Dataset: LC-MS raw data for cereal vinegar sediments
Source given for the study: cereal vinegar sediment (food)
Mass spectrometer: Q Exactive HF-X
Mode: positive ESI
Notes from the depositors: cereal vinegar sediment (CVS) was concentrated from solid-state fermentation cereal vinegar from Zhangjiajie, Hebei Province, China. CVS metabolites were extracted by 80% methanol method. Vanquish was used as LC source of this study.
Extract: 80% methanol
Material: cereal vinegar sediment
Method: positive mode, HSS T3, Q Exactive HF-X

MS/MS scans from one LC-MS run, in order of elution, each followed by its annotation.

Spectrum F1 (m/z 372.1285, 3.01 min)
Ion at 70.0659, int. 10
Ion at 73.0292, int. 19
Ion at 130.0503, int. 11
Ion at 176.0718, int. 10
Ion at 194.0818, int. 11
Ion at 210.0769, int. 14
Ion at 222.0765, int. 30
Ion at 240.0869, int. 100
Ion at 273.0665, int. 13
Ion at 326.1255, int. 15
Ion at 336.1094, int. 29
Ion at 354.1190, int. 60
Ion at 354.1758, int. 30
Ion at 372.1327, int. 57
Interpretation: The ion is C16H22NO9+. Estimated probability 1.00.

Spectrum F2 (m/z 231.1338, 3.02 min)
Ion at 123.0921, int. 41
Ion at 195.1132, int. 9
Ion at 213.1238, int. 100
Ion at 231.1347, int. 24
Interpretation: Ion C10H19N2O4+, likely [M+H]+ of C10H18N2O4; structure open. Estimated probability 0.85.

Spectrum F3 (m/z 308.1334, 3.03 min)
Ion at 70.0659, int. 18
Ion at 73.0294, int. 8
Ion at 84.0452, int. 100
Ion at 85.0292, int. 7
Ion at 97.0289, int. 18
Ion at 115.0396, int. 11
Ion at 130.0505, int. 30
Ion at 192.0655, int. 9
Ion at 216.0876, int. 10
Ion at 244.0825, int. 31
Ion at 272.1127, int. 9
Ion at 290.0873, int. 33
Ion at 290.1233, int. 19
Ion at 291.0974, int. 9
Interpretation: The ion is C12H22NO8+. Estimated probability 0.98.

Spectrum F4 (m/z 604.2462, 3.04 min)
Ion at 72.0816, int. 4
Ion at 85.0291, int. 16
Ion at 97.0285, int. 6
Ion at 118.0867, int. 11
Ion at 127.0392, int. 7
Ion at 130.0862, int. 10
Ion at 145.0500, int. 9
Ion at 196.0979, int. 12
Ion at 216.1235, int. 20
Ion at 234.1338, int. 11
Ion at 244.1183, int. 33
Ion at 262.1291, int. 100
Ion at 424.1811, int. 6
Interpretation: Fragments: 262.1291 C11H20NO6+, 244.1183 C11H18NO5+, 216.1235 C10H18NO4+, 196.0979 C10H14NO3+, 118.0867 C5H12NO2+, 85.0291 C4H5O2+. Ion C23H42NO17+, likely [M+H]+ of C23H41NO17; structure open. Estimated probability 0.96.

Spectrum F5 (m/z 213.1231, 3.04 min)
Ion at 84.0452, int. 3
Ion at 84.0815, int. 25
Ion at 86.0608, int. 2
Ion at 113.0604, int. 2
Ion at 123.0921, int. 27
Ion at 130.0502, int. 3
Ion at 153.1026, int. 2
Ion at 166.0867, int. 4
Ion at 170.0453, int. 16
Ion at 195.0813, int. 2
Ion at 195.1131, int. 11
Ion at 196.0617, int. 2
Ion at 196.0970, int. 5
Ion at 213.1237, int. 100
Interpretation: Fragments: 195.1131 C10H15N2O2+, 123.0921 C7H11N2+, 84.0815 C5H10N+. The ion is C10H17N2O3+. Estimated probability 0.98.

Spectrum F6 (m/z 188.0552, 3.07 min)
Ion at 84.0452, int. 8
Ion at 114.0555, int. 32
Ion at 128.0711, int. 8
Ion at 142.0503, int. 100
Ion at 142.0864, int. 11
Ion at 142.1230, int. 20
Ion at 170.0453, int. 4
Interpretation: The ion is C7H10NO5+. Class: Carboxylic acids and derivatives. Estimated probability 1.00.

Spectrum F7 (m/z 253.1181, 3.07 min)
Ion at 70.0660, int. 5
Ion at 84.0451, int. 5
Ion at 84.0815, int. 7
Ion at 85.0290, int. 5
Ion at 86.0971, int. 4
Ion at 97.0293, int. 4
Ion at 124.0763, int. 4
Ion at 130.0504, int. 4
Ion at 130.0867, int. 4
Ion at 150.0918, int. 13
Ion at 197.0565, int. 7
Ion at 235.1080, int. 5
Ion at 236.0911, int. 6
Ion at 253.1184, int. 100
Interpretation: The ion is C12H17N2O4+. Estimated probability 0.99.

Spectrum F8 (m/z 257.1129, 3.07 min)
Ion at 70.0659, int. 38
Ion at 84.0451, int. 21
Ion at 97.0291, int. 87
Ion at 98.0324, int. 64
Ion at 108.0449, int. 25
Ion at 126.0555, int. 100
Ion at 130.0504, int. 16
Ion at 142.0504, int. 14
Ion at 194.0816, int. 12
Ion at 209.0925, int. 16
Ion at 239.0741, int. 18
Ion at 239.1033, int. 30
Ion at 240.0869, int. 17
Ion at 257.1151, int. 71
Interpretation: Assigned ions: 126.0555 C6H8NO2+, 97.0291 C5H5O2+. The ion is C11H17N2O5+. Estimated probability 0.98.

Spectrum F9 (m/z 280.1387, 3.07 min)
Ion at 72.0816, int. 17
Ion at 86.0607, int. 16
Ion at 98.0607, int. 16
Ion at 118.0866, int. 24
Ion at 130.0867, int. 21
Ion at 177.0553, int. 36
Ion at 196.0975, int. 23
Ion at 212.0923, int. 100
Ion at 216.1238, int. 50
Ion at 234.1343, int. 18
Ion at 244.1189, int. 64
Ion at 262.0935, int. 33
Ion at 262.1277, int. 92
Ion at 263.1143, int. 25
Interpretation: Ion C11H22NO7+, likely [M+H]+ of C11H21NO7; structure open. Class: Carboxylic acids and derivatives. Estimated probability 0.98.

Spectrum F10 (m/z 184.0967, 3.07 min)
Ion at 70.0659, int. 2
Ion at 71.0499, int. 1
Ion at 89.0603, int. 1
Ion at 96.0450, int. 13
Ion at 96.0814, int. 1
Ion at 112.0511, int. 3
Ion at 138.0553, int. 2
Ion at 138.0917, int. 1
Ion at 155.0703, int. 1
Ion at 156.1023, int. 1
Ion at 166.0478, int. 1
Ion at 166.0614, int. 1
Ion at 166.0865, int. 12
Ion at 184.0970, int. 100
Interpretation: Peaks explained: 166.0865 C9H12NO2+, 138.0553 C7H8NO2+, 96.0450 C5H6NO+, 70.0659 C4H8N+. The ion is C9H14NO3+. Estimated probability 1.00.

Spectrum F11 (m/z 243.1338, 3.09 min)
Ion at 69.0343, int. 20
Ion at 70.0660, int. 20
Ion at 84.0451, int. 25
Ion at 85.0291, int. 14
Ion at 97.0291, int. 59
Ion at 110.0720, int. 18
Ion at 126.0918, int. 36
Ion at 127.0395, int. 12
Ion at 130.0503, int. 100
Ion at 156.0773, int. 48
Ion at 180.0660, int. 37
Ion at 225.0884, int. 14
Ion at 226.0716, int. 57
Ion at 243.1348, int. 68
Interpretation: Main product ions: 130.0503 C5H8NO3+, 97.0291 C5H5O2+. The ion is C11H19N2O4+. Class: Carboxylic acids and derivatives. Estimated probability 0.99.

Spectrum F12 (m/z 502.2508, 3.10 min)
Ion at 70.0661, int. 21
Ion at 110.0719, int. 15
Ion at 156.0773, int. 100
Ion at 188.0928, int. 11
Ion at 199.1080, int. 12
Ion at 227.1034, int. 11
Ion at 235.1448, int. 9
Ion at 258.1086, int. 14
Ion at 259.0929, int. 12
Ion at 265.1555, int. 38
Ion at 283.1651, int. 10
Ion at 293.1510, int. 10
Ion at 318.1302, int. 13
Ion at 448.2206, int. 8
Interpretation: Ion C21H36N5O9+, likely [M+H]+ of C21H35N5O9; structure open. Estimated probability 0.98.

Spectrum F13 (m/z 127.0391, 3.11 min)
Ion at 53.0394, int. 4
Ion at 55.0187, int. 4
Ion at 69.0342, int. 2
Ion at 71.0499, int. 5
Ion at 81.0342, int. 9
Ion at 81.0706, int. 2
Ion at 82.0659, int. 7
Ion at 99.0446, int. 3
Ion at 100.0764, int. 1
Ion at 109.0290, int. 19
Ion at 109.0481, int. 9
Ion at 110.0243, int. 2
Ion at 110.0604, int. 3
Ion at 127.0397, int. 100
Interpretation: The ion is C6H7O3+. Estimated probability 1.00.

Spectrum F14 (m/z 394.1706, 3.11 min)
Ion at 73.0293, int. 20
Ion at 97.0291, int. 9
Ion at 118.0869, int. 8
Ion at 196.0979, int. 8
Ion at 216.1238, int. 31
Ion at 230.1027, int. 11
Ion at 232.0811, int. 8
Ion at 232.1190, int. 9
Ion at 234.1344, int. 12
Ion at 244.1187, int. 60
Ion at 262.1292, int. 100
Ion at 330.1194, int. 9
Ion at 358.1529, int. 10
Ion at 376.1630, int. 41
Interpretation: The ion is C16H28NO10+. Estimated probability 1.00.

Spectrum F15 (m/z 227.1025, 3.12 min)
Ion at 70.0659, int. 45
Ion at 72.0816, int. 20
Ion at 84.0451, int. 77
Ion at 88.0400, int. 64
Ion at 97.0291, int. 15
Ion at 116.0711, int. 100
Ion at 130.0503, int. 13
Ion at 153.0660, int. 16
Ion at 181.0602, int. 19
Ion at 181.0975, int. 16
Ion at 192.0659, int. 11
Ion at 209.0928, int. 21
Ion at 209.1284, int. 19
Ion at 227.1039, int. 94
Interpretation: Assigned ions: 116.0711 C5H10NO2+, 88.0400 C3H6NO2+, 84.0451 C4H6NO+. The ion is C10H15N2O4+. Estimated probability 1.00.

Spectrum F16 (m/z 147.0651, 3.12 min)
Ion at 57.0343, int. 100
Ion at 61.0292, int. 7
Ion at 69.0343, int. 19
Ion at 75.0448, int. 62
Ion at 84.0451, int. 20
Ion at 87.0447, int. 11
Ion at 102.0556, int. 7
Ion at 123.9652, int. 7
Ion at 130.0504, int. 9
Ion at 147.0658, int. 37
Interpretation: The ion is C6H11O4+. Estimated probability 1.00.

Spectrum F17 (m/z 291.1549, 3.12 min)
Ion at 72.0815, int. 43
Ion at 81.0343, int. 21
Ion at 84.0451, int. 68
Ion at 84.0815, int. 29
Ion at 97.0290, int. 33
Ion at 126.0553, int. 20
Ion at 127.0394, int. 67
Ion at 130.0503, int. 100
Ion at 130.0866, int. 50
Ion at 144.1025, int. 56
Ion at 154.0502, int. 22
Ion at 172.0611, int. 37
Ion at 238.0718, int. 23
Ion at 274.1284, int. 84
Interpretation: Fragments: 144.1025 C7H14NO2+, 130.0866 C6H12NO2+, 130.0503 C5H8NO3+, 127.0394 C6H7O3+, 84.0451 C4H6NO+, 72.0815 C4H10N+. The ion is C12H23N2O6+. Class: Carboxylic acids and derivatives. Estimated probability 0.97.

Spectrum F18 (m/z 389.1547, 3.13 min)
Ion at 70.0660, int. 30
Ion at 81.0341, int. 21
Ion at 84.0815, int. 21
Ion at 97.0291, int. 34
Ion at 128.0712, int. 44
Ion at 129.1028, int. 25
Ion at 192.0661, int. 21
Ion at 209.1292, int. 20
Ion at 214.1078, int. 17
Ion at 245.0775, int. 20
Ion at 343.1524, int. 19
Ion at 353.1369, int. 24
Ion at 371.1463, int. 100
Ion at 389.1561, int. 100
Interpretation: Best ion formula, uncertain: C16H25N2O9+. Estimated probability 0.84.

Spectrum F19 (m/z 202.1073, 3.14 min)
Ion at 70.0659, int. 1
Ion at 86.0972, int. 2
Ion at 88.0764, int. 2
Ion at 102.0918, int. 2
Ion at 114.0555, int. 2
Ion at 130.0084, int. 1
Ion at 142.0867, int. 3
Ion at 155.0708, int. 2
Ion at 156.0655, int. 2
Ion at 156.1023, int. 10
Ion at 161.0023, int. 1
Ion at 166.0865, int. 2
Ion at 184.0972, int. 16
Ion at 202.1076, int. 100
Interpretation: The ion is C9H16NO4+. Estimated probability 1.00.

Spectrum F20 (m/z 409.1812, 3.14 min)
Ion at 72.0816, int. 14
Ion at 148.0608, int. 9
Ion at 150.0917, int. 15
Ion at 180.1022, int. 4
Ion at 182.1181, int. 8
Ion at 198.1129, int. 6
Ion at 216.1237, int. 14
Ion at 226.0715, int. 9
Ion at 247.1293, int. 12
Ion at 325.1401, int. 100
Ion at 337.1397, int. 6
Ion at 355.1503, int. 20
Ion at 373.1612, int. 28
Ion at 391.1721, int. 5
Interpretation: Ion C16H29N2O10+, likely [M+H]+ of C16H28N2O10; structure open. Class: Carboxylic acids and derivatives. Estimated probability 0.97.
Possible structures for C16H28N2O10 [M+H]+ (probability): N-(1-deoxyfructos-1-yl)-valyl-glutamate, CC(C)C(NCC1(O)OCC(O)C(O)C1O)C(=O)NC(CCC(=O)O)C(=O)O: 0.11 | N-(1-deoxyfructos-1-yl)-isoleucyl-aspartate, CCC(C)C(NCC1(O)OCC(O)C(O)C1O)C(=O)NC(CC(=O)O)C(=O)O: 0.03 | CC(C)C(NCC(=O)C(O)C(O)C(O)CO)C(=O)NC(CCC(=O)O)C(=O)O (in silico): 0.03 | none of these: 0.83

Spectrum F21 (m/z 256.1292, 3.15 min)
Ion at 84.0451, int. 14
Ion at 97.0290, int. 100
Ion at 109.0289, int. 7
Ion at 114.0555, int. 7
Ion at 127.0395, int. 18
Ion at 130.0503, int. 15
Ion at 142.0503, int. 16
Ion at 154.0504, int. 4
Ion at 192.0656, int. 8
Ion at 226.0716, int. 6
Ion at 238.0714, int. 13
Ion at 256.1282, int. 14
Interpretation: Fragments: 142.0503 C6H8NO3+, 127.0395 C6H7O3+, 97.0290 C5H5O2+. Best ion formula, uncertain: C11H18N3O4+. Estimated probability 0.72.

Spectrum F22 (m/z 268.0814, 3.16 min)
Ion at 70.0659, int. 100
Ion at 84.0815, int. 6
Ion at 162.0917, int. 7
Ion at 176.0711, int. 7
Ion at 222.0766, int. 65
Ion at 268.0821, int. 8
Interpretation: The ion is C12H14NO6+. Estimated probability 0.97.

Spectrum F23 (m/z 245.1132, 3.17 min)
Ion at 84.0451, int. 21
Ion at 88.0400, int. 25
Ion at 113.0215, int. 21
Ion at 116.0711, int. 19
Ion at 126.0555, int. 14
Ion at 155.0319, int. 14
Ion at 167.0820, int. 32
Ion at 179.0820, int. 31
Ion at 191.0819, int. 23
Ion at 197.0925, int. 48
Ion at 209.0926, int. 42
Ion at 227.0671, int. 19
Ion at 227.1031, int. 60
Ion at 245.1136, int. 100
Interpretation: The ion is C10H17N2O5+. Estimated probability 1.00.

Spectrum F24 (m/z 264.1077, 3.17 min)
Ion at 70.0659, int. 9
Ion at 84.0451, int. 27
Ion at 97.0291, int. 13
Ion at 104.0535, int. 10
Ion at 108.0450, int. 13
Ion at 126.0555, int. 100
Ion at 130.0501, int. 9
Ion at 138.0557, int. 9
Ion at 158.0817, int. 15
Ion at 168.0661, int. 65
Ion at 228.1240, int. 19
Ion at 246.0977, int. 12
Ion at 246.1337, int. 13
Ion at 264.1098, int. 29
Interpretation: Ion C10H18NO7+, likely [M+H]+ of C10H17NO7; structure open. Estimated probability 0.92.

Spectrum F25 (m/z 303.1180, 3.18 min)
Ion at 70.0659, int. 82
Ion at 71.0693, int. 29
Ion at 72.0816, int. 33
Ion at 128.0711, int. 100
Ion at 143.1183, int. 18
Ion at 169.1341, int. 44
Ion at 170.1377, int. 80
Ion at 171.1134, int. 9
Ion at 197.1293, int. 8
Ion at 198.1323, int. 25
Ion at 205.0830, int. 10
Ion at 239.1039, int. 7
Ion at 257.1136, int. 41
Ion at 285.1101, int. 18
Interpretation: Ion C12H19N2O7+, likely [M+H]+ of C12H18N2O7; structure open. Estimated probability 0.98.

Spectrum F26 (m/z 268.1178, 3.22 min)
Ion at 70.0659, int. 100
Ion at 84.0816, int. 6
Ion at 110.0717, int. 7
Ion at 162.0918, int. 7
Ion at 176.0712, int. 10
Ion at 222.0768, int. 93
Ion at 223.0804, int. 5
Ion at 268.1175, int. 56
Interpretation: Best ion formula, uncertain: C13H18NO5+. Estimated probability 0.62.

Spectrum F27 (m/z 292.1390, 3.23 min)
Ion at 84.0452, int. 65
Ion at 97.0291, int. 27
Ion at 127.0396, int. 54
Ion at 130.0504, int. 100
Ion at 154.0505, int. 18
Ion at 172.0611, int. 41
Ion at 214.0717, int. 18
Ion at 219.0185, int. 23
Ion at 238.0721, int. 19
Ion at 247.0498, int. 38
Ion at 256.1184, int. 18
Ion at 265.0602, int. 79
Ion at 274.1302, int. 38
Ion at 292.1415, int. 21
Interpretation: The ion is C12H22NO7+. Estimated probability 0.99.

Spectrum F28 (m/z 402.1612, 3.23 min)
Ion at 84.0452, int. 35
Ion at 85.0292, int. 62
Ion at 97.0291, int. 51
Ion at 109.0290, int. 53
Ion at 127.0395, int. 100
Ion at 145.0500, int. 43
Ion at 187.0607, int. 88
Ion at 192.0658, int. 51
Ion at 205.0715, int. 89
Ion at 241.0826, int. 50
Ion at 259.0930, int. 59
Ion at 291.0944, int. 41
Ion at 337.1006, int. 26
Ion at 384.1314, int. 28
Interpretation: The ion is C14H28NO12+. Estimated probability 0.91.

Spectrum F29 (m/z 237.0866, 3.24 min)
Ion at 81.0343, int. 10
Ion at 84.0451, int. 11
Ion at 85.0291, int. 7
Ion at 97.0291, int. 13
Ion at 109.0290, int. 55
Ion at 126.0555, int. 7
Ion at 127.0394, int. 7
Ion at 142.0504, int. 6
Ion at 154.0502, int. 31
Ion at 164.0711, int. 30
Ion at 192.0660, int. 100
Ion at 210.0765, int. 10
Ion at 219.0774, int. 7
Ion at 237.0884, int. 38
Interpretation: Fragment formulas: 192.0660 C10H10NO3+, 164.0711 C9H10NO2+, 154.0502 C7H8NO3+, 109.0290 C6H5O2+, 97.0291 C5H5O2+, 84.0451 C4H6NO+. The ion is C11H13N2O4+. Estimated probability 1.00.

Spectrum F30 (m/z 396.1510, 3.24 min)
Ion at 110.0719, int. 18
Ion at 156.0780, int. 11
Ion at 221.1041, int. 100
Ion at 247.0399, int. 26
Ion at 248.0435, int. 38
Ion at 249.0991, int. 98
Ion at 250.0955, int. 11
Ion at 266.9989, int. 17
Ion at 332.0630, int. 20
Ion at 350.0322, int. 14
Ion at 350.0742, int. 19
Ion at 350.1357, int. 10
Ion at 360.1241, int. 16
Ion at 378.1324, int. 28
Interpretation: Main product ions: 249.0991 C11H13N4O3+, 221.1041 C10H13N4O2+, 156.0780 C6H10N3O2+, 110.0719 C5H8N3+. Ion C16H22N5O7+, likely [M+H]+ of C16H21N5O7; structure open. Estimated probability 0.98.

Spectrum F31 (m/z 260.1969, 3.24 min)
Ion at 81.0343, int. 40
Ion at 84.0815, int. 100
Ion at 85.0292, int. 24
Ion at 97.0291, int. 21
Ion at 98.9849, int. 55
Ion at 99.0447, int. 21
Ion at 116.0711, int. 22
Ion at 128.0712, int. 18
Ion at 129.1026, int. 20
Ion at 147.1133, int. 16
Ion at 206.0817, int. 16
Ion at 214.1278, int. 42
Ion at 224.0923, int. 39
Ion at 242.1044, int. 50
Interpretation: Main product ions: 116.0711 C5H10NO2+, 99.0447 C5H7O2+, 97.0291 C5H5O2+, 85.0292 C4H5O2+, 84.0815 C5H10N+, 81.0343 C5H5O+. Ion C12H26N3O3+, likely [M+H]+ of C12H25N3O3; structure open. Class: Carboxylic acids and derivatives. Estimated probability 0.98.

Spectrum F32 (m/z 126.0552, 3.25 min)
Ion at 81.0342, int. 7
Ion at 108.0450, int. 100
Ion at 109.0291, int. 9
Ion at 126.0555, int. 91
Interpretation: The ion is C6H8NO2+. Possibly formed in the source. Estimated probability 1.00.

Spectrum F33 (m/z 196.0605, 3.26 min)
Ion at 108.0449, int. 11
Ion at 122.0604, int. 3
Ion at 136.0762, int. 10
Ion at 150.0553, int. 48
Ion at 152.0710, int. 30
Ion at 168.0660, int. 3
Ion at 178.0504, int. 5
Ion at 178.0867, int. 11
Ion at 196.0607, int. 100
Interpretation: The ion is C9H10NO4+. Estimated probability 1.00.
